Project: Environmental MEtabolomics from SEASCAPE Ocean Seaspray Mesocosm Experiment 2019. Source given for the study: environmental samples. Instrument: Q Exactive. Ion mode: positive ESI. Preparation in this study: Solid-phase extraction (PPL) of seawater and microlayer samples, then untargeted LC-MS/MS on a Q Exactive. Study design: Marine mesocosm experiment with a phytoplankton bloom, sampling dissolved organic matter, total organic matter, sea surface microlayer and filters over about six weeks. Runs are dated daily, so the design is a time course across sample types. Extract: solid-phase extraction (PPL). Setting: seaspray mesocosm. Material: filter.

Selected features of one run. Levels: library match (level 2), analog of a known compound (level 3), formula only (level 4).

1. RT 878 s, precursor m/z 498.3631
69.0696 = 57 C5H9+, 83.0853 = 47 C6H11+, 87.0438 = 193 C4H7O2+, 89.0594 = 527 C4H9O2+, 97.1008 = 103 C7H13+, 103.0387 = 1000 C4H7O3+, 103.0751 = 67 C5H11O2+, 107.0702 = 50 C4H11O3+, 111.1165 = 144 C8H15+, 115.0753 = 53 C6H11O2+, 131.0702 = 278 C6H11O3+, 133.0857 = 479 C6H13O3+, 147.0650 = 128 C6H11O4+, 163.0962 = 130 C7H15O4+, 165.1121 = 57 C7H17O4+, 175.0962 = 180 C8H15O4+, 177.1120 = 183 C8H17O4+, 191.0920 = 47 C8H15O5+, 207.1220 = 37, 251.1492 = 71 C11H23O6+, 269.1586 = 82 C11H25O7+, 297.1541 = 97 C12H25O8+
What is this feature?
Likely formula C24H48O9 ([M+NH4]+, ion C24H52NO9+).
Structure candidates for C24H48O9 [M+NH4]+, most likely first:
O=C(COCCOCCOCCOCCOCCO)OCCCCCCCCCCCCO (in silico): 0.11
none of these: 0.89

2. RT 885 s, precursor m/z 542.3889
59.0489 = 24, 69.0696 = 72 C5H9+, 83.0853 = 65 C6H11+, 87.0438 = 252 C4H7O2+, 89.0595 = 554 C4H9O2+, 97.1009 = 106 C7H13+, 103.0387 = 1000 C4H7O3+, 103.0751 = 48 C5H11O2+, 107.0700 = 90 C4H11O3+, 111.1167 = 152 C8H15+, 121.0860 = 50 C5H13O3+, 131.0702 = 187 C6H11O3+, 133.0858 = 615 C6H13O3+, 147.0651 = 147 C6H11O4+, 163.0963 = 53 C7H15O4+, 175.0964 = 118 C8H15O4+, 177.1122 = 100 C8H17O4+, 207.1230 = 61 C9H19O5+, 209.1383 = 43 C9H21O5+, 219.1216 = 23, 235.1181 = 30, 341.1794 = 42 C14H29O9+
Identity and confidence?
Likely formula C26H52O10 ([M+NH4]+, ion C26H56NO10+).

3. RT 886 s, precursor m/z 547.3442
149.0227 = 11, 305.1567 = 63 C12H26NaO7+, 363.1625 = 1000 C14H28NaO9+, 364.1661 = 104, 471.3284 = 51 C24H48NaO7+ loss of C2H4O3, 472.3302 = 12, 489.3398 = 57, 529.3344 = 940 C26H50NaO9+ loss of H2O, 530.3375 = 185, 547.3449 = 554 precursor
What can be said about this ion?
Likely formula C26H52O10 ([M+Na]+, ion C26H52NaO10+). This ion alone may not settle the call.

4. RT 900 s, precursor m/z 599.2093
89.0596 = 12 C4H9O2+, 103.0385 = 14 C4H7O3+, 149.0231 = 26 C8H5O3+, 149.1699 = 7, 193.0494 = 85 C10H9O4+, 194.0531 = 7, 217.0854 = 60 C13H13O3+, 218.0884 = 11, 255.0862 = 58 C12H15O6+, 261.1111 = 12 C15H17O4+, 277.0683 = 60 C12H14NaO6+, 323.1484 = 174 C17H23O6+, 324.1523 = 29, 345.1313 = 70 C17H22NaO6+, 374.2185 = 7, 375.1422 = 11, 440.8884 = 9, 483.1287 = 13, 511.1570 = 75 C25H28NaO10+ loss of C4H8O2, 512.1580 = 12, 541.1675 = 18 C26H30NaO11+ loss of C3H6O, 599.2095 = 1000 precursor
Identity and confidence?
Likely formula C29H36O12 ([M+Na]+, ion C29H36NaO12+).
Structure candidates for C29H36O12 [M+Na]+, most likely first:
CC(C)(COC(=O)c1ccc(C(=O)OCCOCCO)cc1)COC(=O)c1ccc(C(=O)OCCOCCO)cc1 (in silico): 0.16
none of these: 0.84

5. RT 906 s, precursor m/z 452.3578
57.0332 = 1000 C3H5O+, 59.0489 = 385 C3H7O+, 69.0694 = 48 C5H9+, 81.0696 = 192 C6H9+, 97.0641 = 105 C6H9O+, 97.1004 = 43 C7H13+, 99.0801 = 476 C6H11O+, 101.0956 = 42 C6H13O+, 114.9201 = 40, 115.0751 = 764 C6H11O2+, 117.0908 = 212 C6H13O2+, 121.1008 = 43 C9H13+, 149.0225 = 43, 157.1221 = 892 C9H17O2+, 179.1817 = 47, 179.1960 = 42, 214.1053 = 201, 215.1073 = 83, 261.1454 = 50, 276.1222 = 43, 392.3875 = 42, 450.0735 = 43
Best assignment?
Likely formula C23H46O7 ([M+NH4]+, ion C23H50NO7+).

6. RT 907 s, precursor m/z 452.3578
57.0332 = 1000 C3H5O+, 59.0489 = 323 C3H7O+, 69.0697 = 44 C5H9+, 76.9870 = 41 CHO4+, 81.0695 = 218 C6H9+, 97.0643 = 159 C6H9O+, 99.0801 = 441 C6H11O+, 101.0960 = 73 C6H13O+, 115.0751 = 646 C6H11O2+, 117.0911 = 191 C6H13O2+, 133.1008 = 46 C10H13+, 157.1220 = 969 C9H17O2+, 165.2038 = 41, 175.1328 = 62 C9H19O3+, 179.0712 = 46, 214.1056 = 135, 215.1086 = 128, 223.0182 = 43, 223.9114 = 47, 372.3694 = 44, 420.3990 = 45, 428.1275 = 40
Best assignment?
Likely formula C23H46O7 ([M+NH4]+, ion C23H50NO7+). Likely class: Organooxygen compounds.

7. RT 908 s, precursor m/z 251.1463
73.0644 = 30 C4H9O+, 149.0230 = 44, 163.0573 = 414 C10H11S+ loss of C5H12O, 164.0652 = 120 C10H12S+•, 171.1162 = 59 C13H15+ loss of C2H8OS, 172.1247 = 27, 176.0651 = 21, 177.0730 = 328 C11H13S+ loss of C4H10O, 179.0886 = 366 C11H15S+ loss of C4H8O, 185.1325 = 36 C14H17+ loss of CH6OS, 189.0730 = 36 C12H13S+ loss of C3H10O, 191.0886 = 435 C12H15S+ loss of C3H8O, 193.0496 = 34, 199.1478 = 38 C15H19+ loss of H4OS, 200.1556 = 620 C15H20+•, 204.0964 = 312 C13H16S+•, 205.1041 = 743 C13H17S+ loss of C2H6O, 218.1116 = 34, 223.1112 = 27, 233.0972 = 27, 233.1351 = 119 C15H21S+ loss of H2O, 251.1456 = 1000 precursor
What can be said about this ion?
Ion formula probably C15H23OS+.

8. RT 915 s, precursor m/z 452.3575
54.0793 = 44, 57.0333 = 1000 C3H5O+, 59.0489 = 393 C3H7O+, 75.0437 = 31, 81.0696 = 234 C6H9+, 96.9223 = 30, 97.0648 = 115 C6H9O+, 99.0802 = 477 C6H11O+, 101.0957 = 54 C6H13O+, 115.0751 = 626 C6H11O2+, 117.0910 = 138 C6H13O2+, 121.9574 = 33, 125.1318 = 30, 149.0226 = 58, 157.1222 = 937 C9H17O2+, 175.1309 = 33, 204.2345 = 34, 214.1040 = 112, 215.1075 = 77, 327.1165 = 69, 387.2322 = 52, 433.2465 = 48
What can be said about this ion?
Likely formula C23H46O7 ([M+NH4]+, ion C23H50NO7+). Likely class: Organooxygen compounds.

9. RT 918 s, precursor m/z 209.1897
57.0696 = 16 C4H9+, 83.0487 = 15 C5H7O+, 83.0852 = 53 C6H11+, 85.1009 = 76 C6H13+, 93.0695 = 15 C7H9+, 95.0851 = 94 C7H11+, 97.0644 = 22 C6H9O+, 97.1009 = 16 C7H13+, 107.0852 = 59 C8H11+, 109.1008 = 67 C8H13+, 111.0801 = 44 C7H11O+ loss of C7H14, 121.1009 = 43 C9H13+ loss of C5H12O, 123.1164 = 16 C9H15+ loss of C5H10O, 125.0958 = 117 C8H13O+ loss of C6H12, 135.1166 = 150 C10H15+ loss of C4H10O, 139.1115 = 25 C9H15O+ loss of C5H10, 149.1319 = 19 C11H17+ loss of C3H8O, 151.1480 = 21 C11H19+ loss of C3H6O, 153.1271 = 188 C10H17O+ loss of C4H8, 167.1428 = 118 C11H19O+ loss of C3H6, 191.1792 = 40 C14H23+ loss of H2O, 209.1897 = 1000 precursor
Annotation?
The ion is C14H25O+.
Structure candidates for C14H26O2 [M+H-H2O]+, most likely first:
2,4,7,9-Tetramethyl-5-decyne-4,7-diol, CC(C)CC(C)(O)C#CC(C)(O)CC(C)C: 0.30
none of these: 0.70

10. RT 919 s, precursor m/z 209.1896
57.0696 = 20 C4H9+, 69.0696 = 16 C5H9+, 83.0486 = 18 C5H7O+, 83.0852 = 65 C6H11+, 85.1008 = 76 C6H13+, 93.0693 = 16 C7H9+, 95.0852 = 98 C7H11+, 97.0643 = 23 C6H9O+, 107.0852 = 61 C8H11+, 109.1009 = 66 C8H13+, 111.0801 = 44 C7H11O+ loss of C7H14, 121.1009 = 46 C9H13+ loss of C5H12O, 123.1168 = 22 C9H15+ loss of C5H10O, 125.0958 = 126 C8H13O+ loss of C6H12, 135.1165 = 152 C10H15+ loss of C4H10O, 139.1112 = 29 C9H15O+ loss of C5H10, 149.1322 = 22 C11H17+ loss of C3H8O, 151.1479 = 24 C11H19+ loss of C3H6O, 153.1271 = 208 C10H17O+ loss of C4H8, 167.1427 = 127 C11H19O+ loss of C3H6, 191.1791 = 37 C14H23+ loss of H2O, 209.1897 = 1000 precursor
Identity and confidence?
The ion is C14H25O+.
Structure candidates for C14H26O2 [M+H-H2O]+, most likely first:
2,4,7,9-Tetramethyl-5-decyne-4,7-diol, CC(C)CC(C)(O)C#CC(C)(O)CC(C)C: 0.30
none of these: 0.70

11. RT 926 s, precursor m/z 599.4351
57.0332 = 69 C3H5O+, 59.0489 = 1000 C3H7O+, 65.8923 = 29, 115.0745 = 80 C6H11O2+, 117.0907 = 378 C6H13O2+, 142.1063 = 31, 146.9179 = 28, 149.0224 = 54, 163.1120 = 26, 173.9601 = 29, 175.1327 = 30 C9H19O3+, 218.0954 = 29, 403.2599 = 30, 592.9744 = 31
Annotation?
[M+H]+ of PPG (10) (C30H62O11); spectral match. OC(C)COC(C)COC(C)COC(C)COC(C)COC(C)COC(C)COC(C)COC(C)COC(C)CO. (Organic oxygen compounds > Organooxygen compounds)

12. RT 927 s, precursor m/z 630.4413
57.0330 = 16, 59.0489 = 459 C3H7O+, 85.0640 = 24, 99.0796 = 15, 103.0750 = 134 C5H11O2+, 115.0743 = 31, 117.0544 = 96 C5H9O3+, 117.0907 = 112 C6H13O2+, 131.0700 = 1000 C6H11O3+, 149.0221 = 14, 175.1314 = 20, 178.0046 = 11, 189.1104 = 23, 289.9243 = 11, 533.4737 = 15, 551.7555 = 10
What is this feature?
Likely formula C30H60O12 ([M+NH4]+, ion C30H64NO12+).
Structure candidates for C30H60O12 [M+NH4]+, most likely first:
CC(O)COC(C)COC(C)COC(C)COC(C)COC(C)COC(C)COC(C)COC(C)COC(C)C(=O)O (in silico): 0.11
CC(O)COC(C)COC(C)COC(C)COC(C)COC(C)COC(C)COC(C)COC(C)COCCC(=O)O: 0.04
none of these: 0.85

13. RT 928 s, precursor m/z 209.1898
57.0696 = 20 C4H9+, 83.0487 = 17 C5H7O+, 83.0852 = 46 C6H11+, 85.1008 = 79 C6H13+, 93.0694 = 15 C7H9+, 95.0852 = 96 C7H11+, 97.0644 = 16 C6H9O+, 97.1006 = 15 C7H13+, 107.0852 = 59 C8H11+, 109.1009 = 65 C8H13+, 111.0801 = 48 C7H11O+ loss of C7H14, 121.1009 = 47 C9H13+ loss of C5H12O, 123.1167 = 21 C9H15+ loss of C5H10O, 125.0958 = 132 C8H13O+ loss of C6H12, 135.1166 = 153 C10H15+ loss of C4H10O, 139.1116 = 26 C9H15O+ loss of C5H10, 149.1326 = 21 C11H17+ loss of C3H8O, 151.1478 = 25 C11H19+ loss of C3H6O, 153.1272 = 228 C10H17O+ loss of C4H8, 167.1427 = 129 C11H19O+ loss of C3H6, 191.1792 = 40 C14H23+ loss of H2O, 209.1897 = 1000 precursor
Annotation?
The ion is C14H25O+.
Structure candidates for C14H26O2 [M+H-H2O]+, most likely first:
2,4,7,9-Tetramethyl-5-decyne-4,7-diol, CC(C)CC(C)(O)C#CC(C)(O)CC(C)C: 0.30
none of these: 0.70

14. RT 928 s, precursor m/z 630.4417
57.0331 = 11, 59.0489 = 476 C3H7O+, 85.0635 = 14, 103.0751 = 143 C5H11O2+, 115.0745 = 21, 117.0544 = 67 C5H9O3+, 117.0908 = 87 C6H13O2+, 131.0701 = 1000 C6H11O3+, 149.0221 = 10, 149.0800 = 11, 175.1316 = 18, 189.1104 = 19
Best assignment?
Likely formula C30H60O12 ([M+NH4]+, ion C30H64NO12+).
Structure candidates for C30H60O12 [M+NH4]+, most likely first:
CC(O)COC(C)COC(C)COC(C)COC(C)COC(C)COC(C)COC(C)COC(C)COC(C)C(=O)O (in silico): 0.11
CC(O)COC(C)COC(C)COC(C)COC(C)COC(C)COC(C)COC(C)COC(C)COCCC(=O)O: 0.04
none of these: 0.85

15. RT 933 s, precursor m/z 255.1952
57.0696 = 27, 125.0594 = 71 C7H9O2+, 133.0647 = 11, 139.1115 = 12, 143.0701 = 360 C7H11O3+, 153.1269 = 24, 167.1426 = 10, 181.1221 = 582 C11H17O2+ loss of C4H10O, 199.1327 = 1000 C11H19O3+ loss of C4H8, 209.1899 = 36, 237.1840 = 30, 255.1956 = 173 precursor
Best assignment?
The ion is C15H27O3+.

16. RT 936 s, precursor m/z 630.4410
59.0489 = 477 C3H7O+, 85.0646 = 14, 103.0751 = 151 C5H11O2+, 115.0749 = 17, 117.0910 = 79 C6H13O2+, 131.0701 = 1000 C6H11O3+, 132.0735 = 21, 149.0230 = 11, 189.1123 = 11
Identity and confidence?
Likely formula C30H60O12 ([M+NH4]+, ion C30H64NO12+).
Structure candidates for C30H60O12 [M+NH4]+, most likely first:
CC(O)COC(C)COC(C)COC(C)COC(C)COC(C)COC(C)COC(C)COC(C)COC(C)C(=O)O (in silico): 0.11
CC(O)COC(C)COC(C)COC(C)COC(C)COC(C)COC(C)COC(C)COC(C)COCCC(=O)O: 0.04
none of these: 0.85

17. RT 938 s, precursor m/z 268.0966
184.1121 = 12 C13H14N+ loss of C3O3, 212.1070 = 137 C14H14NO+ loss of C2O2, 213.1104 = 19, 240.1019 = 25 C15H14NO2+ loss of CO, 268.0968 = 1000 precursor
Identity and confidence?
The ion is C16H14NO3+. Likely class: Coumarins and derivatives.
Structure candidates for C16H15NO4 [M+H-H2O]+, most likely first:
Coumarin 343, O=C(O)c1cc2cc3c4c(c2oc1=O)CCCN4CCC3: 0.30
none of these: 0.70

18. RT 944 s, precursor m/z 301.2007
69.0696 = 213 C5H9+, 71.0485 = 13, 81.0695 = 60 C6H9+, 97.1002 = 13, 99.0801 = 194 C6H11O+, 107.0846 = 15, 111.1166 = 722 C8H15+, 117.0898 = 18, 121.0999 = 23, 139.1116 = 304 C9H15O+, 157.1221 = 1000 C9H17O2+, 185.1175 = 34, 185.1306 = 12, 217.1213 = 18, 241.1197 = 15, 241.1572 = 19, 255.1931 = 22, 255.2106 = 17, 273.1835 = 11, 283.1660 = 18, 283.1893 = 43 C16H27O4+ loss of H2O, 301.2000 = 425 precursor
Identity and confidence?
Likely formula C16H28O5 ([M+H]+, ion C16H29O5+).

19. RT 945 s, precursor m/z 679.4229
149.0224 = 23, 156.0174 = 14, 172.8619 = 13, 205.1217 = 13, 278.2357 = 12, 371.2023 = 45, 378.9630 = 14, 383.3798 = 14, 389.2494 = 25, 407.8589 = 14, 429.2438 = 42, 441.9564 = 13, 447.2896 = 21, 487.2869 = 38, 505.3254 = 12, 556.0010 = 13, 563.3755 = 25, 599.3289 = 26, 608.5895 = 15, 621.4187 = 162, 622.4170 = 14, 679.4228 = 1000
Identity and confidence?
Unassigned.

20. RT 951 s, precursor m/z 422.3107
53.0019 = 21, 57.0332 = 884 C3H5O+, 59.0489 = 141 C3H7O+, 69.0695 = 46 C5H9+, 75.0438 = 62 C3H7O2+, 81.0696 = 126 C6H9+, 87.0433 = 31, 87.0796 = 26, 97.0643 = 255 C6H9O+, 99.0801 = 314 C6H11O+, 101.0955 = 41 C6H13O+, 115.0750 = 1000 C6H11O2+, 115.9135 = 15, 117.0908 = 28, 133.0864 = 15, 138.0908 = 15, 149.0219 = 25, 157.1220 = 680 C9H17O2+, 230.0355 = 15, 392.7988 = 16, 407.6648 = 15, 412.9447 = 25
Annotation?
Likely formula C21H40O7 ([M+NH4]+, ion C21H44NO7+).
